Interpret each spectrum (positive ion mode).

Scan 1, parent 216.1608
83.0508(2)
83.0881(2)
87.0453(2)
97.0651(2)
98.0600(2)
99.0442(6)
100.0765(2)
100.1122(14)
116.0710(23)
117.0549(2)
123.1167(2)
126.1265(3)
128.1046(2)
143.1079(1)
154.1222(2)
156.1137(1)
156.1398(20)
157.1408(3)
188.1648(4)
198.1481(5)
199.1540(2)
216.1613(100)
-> The ion is C11H22NO3+. Estimated probability 0.96. RT 3.0 min.
Annotated peaks: 216.1613 precursor | 188.1648 C10H22NO2+ (CO lost) | 156.1398 C9H18NO+ (C2H4O2 lost) | 143.1079 C8H15O2+ (C3H7NO lost) | 123.1167 C9H15+ (C2H7NO3 lost) | 117.0549 C5H9O3+ (C6H13N lost) | 116.0710 C5H10NO2+ (C6H12O lost) | 100.1122 C6H14N+ (C5H8O3 lost) | 100.0765 C5H10NO+ (C6H12O2 lost) | 99.0442 C5H7O2+ (C6H15NO lost) | 98.0600 C5H8NO+ (C6H14O2 lost) | 97.0651 C6H9O+ (C5H13NO2 lost) | 87.0453 C4H7O2+ (C7H15NO lost)

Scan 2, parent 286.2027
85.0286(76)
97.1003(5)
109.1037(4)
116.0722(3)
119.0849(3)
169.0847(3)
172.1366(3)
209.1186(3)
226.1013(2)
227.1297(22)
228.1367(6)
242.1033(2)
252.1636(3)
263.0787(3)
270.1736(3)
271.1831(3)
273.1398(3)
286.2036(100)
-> Level 3: CAR 8:1 | C15H27NO4 | [M+H]+. RT 3.0 min.
Annotated peaks: 286.2036 precursor | 227.1297 C12H19O4+ (C3H9N lost) | 85.0286 C4H5O2+

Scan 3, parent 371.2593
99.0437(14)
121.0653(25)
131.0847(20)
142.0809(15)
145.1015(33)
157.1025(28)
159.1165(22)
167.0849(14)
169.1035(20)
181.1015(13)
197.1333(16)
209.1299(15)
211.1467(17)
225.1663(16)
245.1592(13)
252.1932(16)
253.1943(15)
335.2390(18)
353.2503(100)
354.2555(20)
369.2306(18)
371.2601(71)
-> The ion is C24H35O3+. Estimated probability 1.00. RT 3.2 min.
Annotated peaks: 371.2601 precursor | 353.2503 C24H33O2+ (H2O lost) | 335.2390 C24H31O+ (2 H2O lost) | 197.1333 C15H17+ (C9H18O3 lost) | 181.1015 C14H13+ (C10H22O3 lost) | 157.1025 C12H13+ | 145.1015 C11H13+ | 121.0653 C8H9O+ | 99.0437 C5H7O2+

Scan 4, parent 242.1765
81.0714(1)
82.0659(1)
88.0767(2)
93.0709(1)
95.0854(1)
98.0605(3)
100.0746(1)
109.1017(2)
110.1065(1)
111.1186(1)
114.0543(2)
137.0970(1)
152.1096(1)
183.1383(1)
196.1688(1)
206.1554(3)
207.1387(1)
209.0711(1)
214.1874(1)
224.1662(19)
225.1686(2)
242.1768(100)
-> Ion C13H24NO3+, likely [M+H]+ of C13H23NO3; structure open. Estimated probability 0.79. RT 3.3 min.
Annotated peaks: 242.1768 precursor | 224.1662 C13H22NO2+ (H2O lost) | 206.1554 C13H20NO+ (2 H2O lost) | 137.0970 C9H13O+ (C4H11NO2 lost) | 109.1017 C8H13+ (C5H11NO3 lost) | 98.0605 C5H8NO+ (C8H16O2 lost) | 95.0854 C7H11+ (C6H13NO3 lost) | 88.0767 C4H10NO+ (C9H14O2 lost) | 82.0659 C5H8N+ (C8H16O3 lost)

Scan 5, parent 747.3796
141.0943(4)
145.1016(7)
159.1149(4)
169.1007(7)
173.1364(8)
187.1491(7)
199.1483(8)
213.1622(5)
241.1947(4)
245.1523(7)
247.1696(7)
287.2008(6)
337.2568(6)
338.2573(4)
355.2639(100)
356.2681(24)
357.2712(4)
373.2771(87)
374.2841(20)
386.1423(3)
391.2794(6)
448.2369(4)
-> Ion C36H59O16+, likely [M+H]+ of C36H58O16; structure open. Likely class: Steroids and steroid derivatives. Estimated probability 0.95. RT 3.4 min.
Annotated peaks: 374.2841 C24H38O3+• | 373.2771 C24H37O3+ | 355.2639 C24H35O2+ | 287.2008 C19H27O2+ | 247.1696 C16H23O2+ | 199.1483 C15H19+ | 187.1491 C14H19+ | 145.1016 C11H13+
Possible structures for C36H58O16 [M+H]+ (probability): CC(CCC(=O)O)C1CCC2C3C(O)CC4CC(OC5OC(C(=O)O)C(OC6OC(CO)C(O)C(O)C6O)C(O)C5O)CCC4(C)C3CC(O)C12C (in silico) (9%) | CC(CCC(=O)O)C1CCC2C3C(O)CC4CC(OC5OC(C(=O)O)C(O)C(OC6OC(CO)C(O)C(O)C6O)C5O)CCC4(C)C3CC(O)C12C (in silico) (7%) | none of these (84%)

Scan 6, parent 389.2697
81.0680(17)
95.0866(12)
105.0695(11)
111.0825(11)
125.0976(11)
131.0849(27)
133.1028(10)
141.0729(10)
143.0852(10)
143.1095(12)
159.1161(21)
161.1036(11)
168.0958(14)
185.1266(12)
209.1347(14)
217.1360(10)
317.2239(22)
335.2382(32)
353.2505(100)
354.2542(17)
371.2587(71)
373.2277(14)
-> The ion is C24H37O4+. Likely class: Steroids and steroid derivatives. Estimated probability 1.00. RT 3.4 min.
Annotated peaks: 371.2587 C24H35O3+ (H2O lost) | 353.2505 C24H33O2+ (2 H2O lost) | 335.2382 C24H31O+ (3 H2O lost) | 143.0852 C11H11+ | 133.1028 C10H13+ | 125.0976 C8H13O+ | 105.0695 C8H9+ | 95.0866 C7H11+
Possible structures (probability): 3,12-Diketocholanic acid, CC(CCC(=O)O)C1CCC2C3CCC4CC(=O)CCC4(C)C3CC(=O)C12C as [M+H]+ (7%) | 7-Ketodeoxycholic acid, CC(CCC(=O)O)C1CCC2C3C(=O)CC4CC(O)CCC4(C)C3CC(O)C12C as [M+H-H2O]+ (6%) | 3beta-Hydroxy-11-oxo-5beta-chol-8-en-24-oic Acid, CC(CCC(=O)O)C1CCC2C3=C(C(=O)CC21C)C1(C)CCC(O)CC1CC3 as [M+H]+ (5%) | CC(CCC(=O)O)C1CCC2C3C(O)C(O)C4CC(O)CCC4(C)C3CC(O)C12C as [M+H-2H2O]+ (4%) | none of these (78%)

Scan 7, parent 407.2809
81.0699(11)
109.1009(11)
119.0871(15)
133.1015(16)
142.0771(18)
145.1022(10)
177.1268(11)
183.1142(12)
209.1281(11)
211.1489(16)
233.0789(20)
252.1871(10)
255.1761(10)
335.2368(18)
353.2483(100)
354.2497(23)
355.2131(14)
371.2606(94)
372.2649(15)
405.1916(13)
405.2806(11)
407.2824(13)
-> The ion is C24H39O5+. Likely class: Steroids and steroid derivatives. Estimated probability 1.00. RT 3.4 min.
Annotated peaks: 407.2824 precursor | 371.2606 C24H35O3+ (2 H2O lost) | 353.2483 C24H33O2+ (3 H2O lost) | 211.1489 C16H19+ (C8H20O5 lost) | 145.1022 C11H13+ | 133.1015 C10H13+ | 119.0871 C9H11+ | 109.1009 C8H13+ | 81.0699 C6H9+

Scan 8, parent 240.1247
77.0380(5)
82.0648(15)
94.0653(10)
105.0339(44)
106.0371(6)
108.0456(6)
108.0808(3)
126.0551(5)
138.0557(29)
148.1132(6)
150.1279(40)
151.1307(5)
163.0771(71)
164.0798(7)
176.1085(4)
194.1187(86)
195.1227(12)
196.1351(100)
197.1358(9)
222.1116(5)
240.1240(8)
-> Ion C12H18NO4+, likely [M+H]+ of C12H17NO4; structure open. Estimated probability 0.90. RT 3.5 min.
Annotated peaks: 240.1240 precursor | 196.1351 C11H18NO2+ (CO2 lost) | 194.1187 C11H16NO2+ (CH2O2 lost) | 176.1085 C11H14NO+ (CH2O2 + H2O lost) | 163.0771 C10H11O2+ (C2H7NO2 lost) | 150.1279 C10H16N+ (C2H2O4 lost) | 148.1132 C10H14N+ (C2H4O4 lost) | 138.0557 C7H8NO2+ (C5H10O2 lost) | 126.0551 C6H8NO2+ (C6H10O2 lost) | 108.0456 C6H6NO+ (C6H12O3 lost) | 105.0339 C7H5O+ (C5H13NO3 lost) | 94.0653 C6H8N+ (C6H10O4 lost) | 82.0648 C5H8N+ (C7H10O4 lost) | 77.0380 C6H5+ (C6H13NO4 lost)

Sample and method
Sample origin: Homo sapiens
MS platform: maXis
Sample: extract: ethanol extraction; material: stool; recent antibiotic use: Never; clinical group: rotavirus vaccine non-responder
Study: CMI - UVA Fecal Metabolomics 10.11.2018
